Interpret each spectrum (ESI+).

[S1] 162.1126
162.1126 (100, precursor), 103.0391 (25, C4H7O3+ (C3H9N lost)), 60.0813 (20, C3H10N+), 102.0915 (6, C5H12NO+ (C2H4O2 lost)), 85.0285 (5, C4H5O2+ (C3H11NO lost)), 104.0424 (1)
Call: The ion is C7H16NO3+. Retention 0.3 min.

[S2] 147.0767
84.0446 (100, C4H6NO+ (CH5NO2 lost)), 130.0503 (79, C5H8NO3+ (NH3 lost)), 84.0809 (19), 102.0551 (9, C4H8NO2+ (CH3NO lost)), 130.0866 (8), 101.0711 (6, C4H9N2O+ (CH2O2 lost)), 74.0239 (5), 131.0536 (5), 147.0767 (4, precursor), 85.0479 (4)
Call: Neutral formula C5H10N2O3 ([M+H]+); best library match Glutamine, SMILES NC(CCC(N)=O)C(=O)O. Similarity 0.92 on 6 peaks. Retention 0.3 min.

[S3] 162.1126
162.1125 (100, precursor), 103.0391 (24, C4H7O3+ (C3H9N lost)), 139.9826 (22), 60.0813 (19, C3H10N+), 85.0285 (9, C4H5O2+ (C3H11NO lost)), 102.0915 (6, C5H12NO+ (C2H4O2 lost)), 117.0548 (5, C5H9O3+ (C2H7N lost)), 116.9664 (5), 80.9453 (5), 83.0494 (3, C5H7O+ (C2H9NO2 lost)), 99.0441 (3, C5H7O2+ (C2H9NO lost)), 83.0129 (2, C4H3O2+ (C3H13NO lost)), 84.9599 (2), 57.0340 (2, C3H5O+), 71.0494 (2, C4H7O+ (C3H9NO2 lost)), 138.9864 (1), 69.0338 (1, C4H5O+ (C3H11NO2 lost)), 73.0287 (1, C3H5O2+ (C4H11NO lost)), 127.0392 (1), 98.9557 (1), 140.9825 (1), 144.0659 (1)
Call: The ion is C7H16NO3+. Retention 0.7 min.

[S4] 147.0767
84.0445 (100, C4H6NO+ (CH5NO2 lost)), 130.0502 (78, C5H8NO3+ (NH3 lost)), 84.0809 (58), 130.0866 (24), 59.0496 (14, C3H7O+ (C2H4N2O2 lost)), 102.0551 (10, C4H8NO2+ (CH3NO lost)), 100.1121 (7), 131.0536 (5), 101.0711 (5, C4H9N2O+ (CH2O2 lost)), 147.0767 (4, precursor)
Call: C5H10N2O3, seen as [M+H]+; assigned to Glutamine, NC(=O)CCC(N)C(=O)O. Retention 0.7 min.
Ranked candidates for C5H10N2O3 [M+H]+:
- Glutamine, NC(=O)CCC(N)C(=O)O 0.94
- other 0.06

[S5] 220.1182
139.0758 (100, C8H11O2+ (CH7NO3 lost)), 167.0705 (92, C9H11O3+ (2 H2O + NH3 lost)), 185.0813 (58, C9H13O4+ (H2O + NH3 lost)), 149.0599 (16, C9H9O2+ (H9NO3 lost)), 121.0650 (15, C8H9O+ (CH9NO4 lost)), 140.0793 (12), 168.0741 (11), 93.0700 (11, C7H9+), 111.0807 (9, C7H11O+), 90.9766 (8), 163.0343 (8), 186.0846 (7), 125.0602 (6, C7H9O2+ (C2H9NO3 lost)), 85.0285 (6, C4H5O2+), 157.0862 (5, C8H13O3+ (CH5NO2 lost)), 203.0917 (4, C9H15O5+ (NH3 lost))
Call: Ion C9H18NO5+, likely [M+NH4]+ of C9H14O5; structure open. Retention 0.8 min.
Ranked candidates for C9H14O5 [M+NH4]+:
- 4-oxononanedioic acid, O=C(O)CCCCC(=O)CCC(=O)O 0.08
- 5-oxononanedioic acid, O=C(O)CCCC(=O)CCCC(=O)O 0.05
- other 0.87

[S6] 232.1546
85.0286 (100, C4H5O2+), 232.1546 (38, precursor), 173.0813 (17, C8H13O4+ (C3H9N lost)), 60.0812 (12, C3H10N+), 188.0745 (10), 86.0319 (7), 164.9208 (5), 144.1023 (5, C7H14NO2+ (C4H8O2 lost))
Call: Lipid CAR 4:0 (C11H21NO4, [M+H]+), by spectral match. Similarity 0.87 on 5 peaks. Retention 0.8 min.

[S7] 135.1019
59.0497 (100, C3H7O+ (C3H8O2 lost)), 91.0544 (24), 90.9480 (7), 55.9349 (7), 118.0654 (6), 71.0688 (5), 57.0340 (4, C3H5O+ (C3H10O2 lost)), 73.0288 (4, C3H5O2+ (C3H10O lost))
Call: Ion C6H15O3+, likely [M+H]+ of C6H14O3; structure open. Retention 0.9 min.
Ranked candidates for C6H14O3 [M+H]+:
- Diglyme, COCCOCCOC 0.44
- poly(propylene glycol) macromolecule, CC(O)COC(C)CO 0.04
- other 0.52

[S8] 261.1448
86.0966 (100, C5H12N+), 132.1023 (64, C6H14NO2+), 84.0446 (29, C4H6NO+), 164.9207 (22), 198.1131 (14, C10H16NO3+ (CH5NO2 lost)), 261.1451 (13, precursor), 244.1181 (13, C11H18NO5+ (NH3 lost)), 130.0504 (11, C5H8NO3+), 142.9391 (9), 87.1000 (4)
Call: Level 2: gamma-Glutamylleucine | C11H20N2O5 | [M+H]+ | O=C(O)C(CC(C)C)NC(=O)CCC(N)C(=O)O Regioisomers cannot be ruled out by MS2. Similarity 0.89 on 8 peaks. Retention 0.9 min.

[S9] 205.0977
188.0710 (100, C11H10NO2+ (NH3 lost)), 146.0603 (79, C9H8NO+ (C2H5NO lost)), 189.0745 (15), 144.0811 (12, C10H10N+ (CH3NO2 lost)), 147.0637 (9), 159.0918 (9, C10H11N2+ (CH2O2 lost)), 118.0653 (8, C8H8N+ (C3H5NO2 lost)), 60.0449 (5), 132.0812 (4, C9H10N+ (C2H3NO2 lost))
Call: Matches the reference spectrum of Tryptophan. Formula C11H12N2O2, ion [M+H]+, structure OC(=O)C(N)Cc1c[nH]c2ccccc12. Alternative with the same formula: O=C(O)CNCc1c[nH]c2ccccc12. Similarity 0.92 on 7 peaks. Retention 1.2 min.

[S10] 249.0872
188.0711 (100, C11H10NO2+ (CH3NO2 lost)), 146.0603 (53, C9H8NO+), 176.0710 (31, C10H10NO2+ (C2H3NO2 lost)), 74.0240 (17, C2H4NO2+), 159.0919 (15, C10H11N2+ (C2H2O4 lost)), 189.0744 (14), 177.0915 (9, C11H13O2+ (CN2O2 lost)), 232.0602 (9, C12H10NO4+ (NH3 lost)), 144.0810 (9, C10H10N+), 130.0655 (8, C9H8N+), 169.0238 (7, C6H5N2O4+ (C6H8 lost)), 132.0812 (7, C9H10N+), 147.0641 (6), 158.0600 (5, C10H8NO+ (C2H5NO3 lost)), 177.0441 (5), 144.0478 (5), 118.0653 (5, C8H8N+), 156.8681 (5), 227.9395 (5), 195.1023 (5), 172.8334 (4), 177.0747 (4)
Call: Ion C12H13N2O4+, likely [M+H]+ of C12H12N2O4; structure open. Retention 1.3 min.
Ranked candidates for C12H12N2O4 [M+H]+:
- 3-(2-amino-2-carboxyethyl)indole-1-carboxylic acid, NC(Cc1cn(C(=O)O)c2ccccc12)C(=O)O 0.35
- 2-(carboxyamino)-3-(1H-indol-3-yl)propanoic acid, O=C(O)NC(Cc1c[nH]c2ccccc12)C(=O)O 0.14
- other 0.51

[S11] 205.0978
188.0711 (100, C11H10NO2+ (NH3 lost)), 146.0604 (80, C9H8NO+ (C2H5NO lost)), 60.0449 (24), 189.0744 (14), 144.0811 (14, C10H10N+ (CH3NO2 lost)), 159.0919 (7, C10H11N2+ (CH2O2 lost)), 118.0654 (7, C8H8N+ (C3H5NO2 lost)), 147.0637 (7), 163.9403 (6), 132.0812 (6, C9H10N+ (C2H3NO2 lost)), 128.9510 (4), 178.0501 (4)
Call: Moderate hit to Tryptophan, NC(Cc1c[nH]c2ccccc12)C(=O)O; C11H12N2O2 as [M+H]+. The formula is firmer than the structure. Ambiguous: O=C(O)CNCc1c[nH]c2ccccc12 fits too. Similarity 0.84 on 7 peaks. Retention 1.4 min.

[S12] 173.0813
87.0442 (100, C4H7O2+ (C4H6O2 lost)), 115.0392 (48, C5H7O3+ (C3H6O lost)), 137.0602 (38, C8H9O2+ (2 H2O lost)), 173.0813 (34, precursor), 109.0650 (28, C7H9O+ (CH2O2 + H2O lost)), 127.0757 (17, C7H11O2+ (CH2O2 lost)), 81.0701 (17, C6H9+ (C2H4O4 lost)), 149.9408 (15), 131.9301 (13), 148.9773 (12), 155.0706 (11, C8H11O3+ (H2O lost)), 100.1122 (11), 111.0443 (10, C6H7O2+ (C2H6O2 lost)), 130.9668 (9), 90.9033 (8), 95.0857 (8, C7H11+ (CH2O4 lost)), 149.9618 (8), 150.0145 (8), 137.0967 (6), 93.0700 (5, C7H9+ (CH4O4 lost)), 99.0806 (5, C6H11O+ (C2H2O3 lost)), 70.0655 (5), 113.0599 (4, C6H9O2+ (C2H4O2 lost)), 88.0475 (4)
Call: The ion is C8H13O4+. Retention 1.4 min.

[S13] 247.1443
188.0711 (100, C11H10NO2+ (C3H9N lost)), 146.0604 (44, C9H8NO+), 60.0812 (40, C3H10N+ protonated trimethylamine), 189.0745 (11), 144.0811 (7, C10H10N+), 176.0710 (6)
Call: Level 2: Hypaphorine | C14H18N2O2 | [M+H]+ | C[N+](C)(C)C(Cc1c[nH]c2ccccc12)C(=O)[O-]. Retention 1.4 min.

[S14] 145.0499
99.0442 (100, C5H7O2+ (CH2O2 lost)), 100.1122 (47), 85.0286 (33, C4H5O2+ (C2H4O2 lost)), 81.0337 (25, C5H5O+ (CH2O2 + H2O lost)), 71.0495 (22, C4H7O+ (C2H2O3 lost)), 127.0393 (22, C6H7O3+ (H2O lost)), 128.0710 (20), 122.0195 (19), 84.9598 (17), 145.0499 (14, precursor), 111.0443 (13), 83.0493 (13, C5H7O+ (CH2O3 lost)), 121.9665 (12), 84.0445 (12), 110.0603 (11), 129.0550 (11), 82.0654 (9), 100.0759 (8), 57.0340 (7, C3H5O+ (C3H4O3 lost)), 130.0504 (6), 83.0129 (6, C4H3O2+ (C2H6O2 lost)), 86.0602 (5), 98.0602 (5), 100.0475 (5), 80.0497 (5), 72.0811 (5), 98.0966 (5), 84.0809 (4), 118.0653 (4), 60.0449 (4)
Call: The ion is C6H9O4+. Retention 1.7 min.

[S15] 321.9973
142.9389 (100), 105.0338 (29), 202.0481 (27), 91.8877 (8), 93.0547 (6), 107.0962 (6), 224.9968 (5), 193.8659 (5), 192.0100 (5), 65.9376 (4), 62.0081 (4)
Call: Unassigned. Retention 1.7 min.

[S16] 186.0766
85.0286 (100, C4H5O2+), 123.0807 (69), 114.0552 (45, C5H8NO2+ (C3H4O2 lost)), 95.0856 (23, C7H11+ (CHNO4 lost)), 163.9404 (21), 151.0756 (20), 126.0553 (19, C6H8NO2+ (C2H4O2 lost)), 81.0701 (18, C6H9+), 55.9349 (13), 128.9510 (12), 105.9351 (11), 141.0914 (11), 169.0860 (11), 105.0701 (10), 79.0545 (10, C6H7+), 186.0763 (8, precursor), 123.9459 (8), 109.0651 (7, C7H9O+ (CH3NO3 lost)), 181.9510 (7), 135.9459 (6), 90.9478 (5), 119.9754 (5), 146.9615 (5)
Call: The ion is C8H12NO4+. Another ion of the same compound would help confirm this. Retention 1.8 min.

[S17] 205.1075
123.0807 (100, C8H11O+ (CH6O4 lost)), 60.0449 (61), 146.0603 (56), 188.0712 (50), 151.0757 (31, C9H11O2+ (3 H2O lost)), 95.0856 (29, C7H11+), 141.0915 (28, C8H13O2+ (CH2O2 + H2O lost)), 187.0970 (26, C9H15O4+ (H2O lost)), 81.0701 (26, C6H9+), 169.0862 (16, C9H13O3+ (2 H2O lost)), 109.0650 (12, C7H9O+ (C2H8O4 lost)), 163.9404 (11), 79.0545 (11, C6H7+), 124.0841 (9), 80.9480 (7), 128.9511 (7), 116.0531 (6), 189.0747 (6), 105.0700 (5, C8H9+), 144.0811 (5), 155.9773 (5), 90.9765 (5), 181.9509 (5), 118.0654 (4), 61.0482 (4), 151.0583 (4)
Call: Ion C9H17O5+, likely [M+H]+ of C9H16O5; structure open. Retention 1.8 min.
Ranked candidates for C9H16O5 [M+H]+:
- 4-hydroxynonanedioic acid, O=C(O)CCCCC(O)CCC(=O)O 0.13
- other 0.87

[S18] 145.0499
99.0442 (100, C5H7O2+ (CH2O2 lost)), 100.1122 (44), 85.0285 (31, C4H5O2+ (C2H4O2 lost)), 122.0195 (26), 127.0393 (24, C6H7O3+ (H2O lost)), 128.0710 (22), 71.0495 (22, C4H7O+ (C2H2O3 lost)), 81.0337 (22, C5H5O+ (CH2O2 + H2O lost)), 84.9599 (21), 145.0499 (17, precursor), 110.0602 (14), 83.0493 (13, C5H7O+ (CH2O3 lost)), 121.9664 (13), 111.0443 (13), 84.0445 (12), 129.0550 (11), 82.0653 (9), 98.0602 (9), 130.0503 (8), 100.0757 (7), 80.0496 (6), 57.0340 (6, C3H5O+ (C3H4O3 lost)), 83.0130 (6, C4H3O2+ (C2H6O2 lost)), 98.0965 (5), 60.0449 (5), 55.0548 (4, C4H7+ (C2H2O4 lost)), 72.0447 (4), 100.0475 (4), 84.0810 (4), 72.0811 (4), 101.1157 (4)
Call: The ion is C6H9O4+. Retention 1.9 min.

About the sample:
Organism: Homo sapiens
Acquired on: Q Exactive
Study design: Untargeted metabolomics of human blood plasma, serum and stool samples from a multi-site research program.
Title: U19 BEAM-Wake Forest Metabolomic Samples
